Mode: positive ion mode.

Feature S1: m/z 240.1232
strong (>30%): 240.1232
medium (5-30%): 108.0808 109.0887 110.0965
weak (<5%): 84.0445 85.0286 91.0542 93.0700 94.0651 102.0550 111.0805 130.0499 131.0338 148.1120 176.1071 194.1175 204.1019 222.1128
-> Likely formula C12H17NO4 ([M+H]+, ion C12H18NO4+). Retention time: 60 s.
Peak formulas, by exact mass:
  m/z 84.0445 C4H6NO+
  m/z 85.0286 C4H5O2+
  m/z 93.0700 C7H9+
  m/z 94.0651 C6H8N+
  m/z 102.0550 C4H8NO2+
  m/z 108.0808 C7H10N+
  m/z 110.0965 C7H12N+
  m/z 111.0805 C7H11O+
  m/z 130.0499 C5H8NO3+
  m/z 131.0338 C5H7O4+
  m/z 148.1120 C10H14N+ (C2H4O4 lost)
  m/z 176.1071 C11H14NO+ (CH2O2 + H2O lost)
  m/z 194.1175 C11H16NO2+ (CH2O2 lost)
  m/z 222.1128 C12H16NO3+ (H2O lost)
  m/z 240.1232 precursor
Candidates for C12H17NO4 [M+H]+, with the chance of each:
  CC1=CC=C(NC(CCC(=O)O)C(=O)O)CC1 (in silico), p=0.07
  CC1=CCCCC1=NC(CCC(=O)O)C(=O)O (in silico), p=0.03
  other, p=0.90

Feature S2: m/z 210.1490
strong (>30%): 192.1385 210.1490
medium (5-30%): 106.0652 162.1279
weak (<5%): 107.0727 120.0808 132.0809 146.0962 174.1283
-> Likely formula C12H19NO2 ([M+H]+, ion C12H20NO2+). Retention time: 60 s.
Peak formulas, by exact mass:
  m/z 106.0652 C7H8N+
  m/z 162.1279 C11H16N+ (CH4O2 lost)
  m/z 174.1283 C12H16N+ (2 H2O lost)
  m/z 192.1385 C12H18NO+ (H2O lost)
  m/z 210.1490 precursor

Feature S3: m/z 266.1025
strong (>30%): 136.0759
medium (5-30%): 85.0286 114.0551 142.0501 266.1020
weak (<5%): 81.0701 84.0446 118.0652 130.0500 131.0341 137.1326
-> Composition C13H16NO5+; not identified further. Retention time: 60 s.
Peak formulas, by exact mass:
  m/z 85.0286 C4H5O2+
  m/z 114.0551 C5H8NO2+
  m/z 136.0759 C8H10NO+
  m/z 142.0501 C6H8NO3+
  m/z 266.1020 precursor

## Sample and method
Mass spectrometer: Q Exactive
Run type: standard
Material: 7'-COOH-L-NGG
Method: Q Exactive
Title: 220420 PcuspJA EnvMetabOrbi
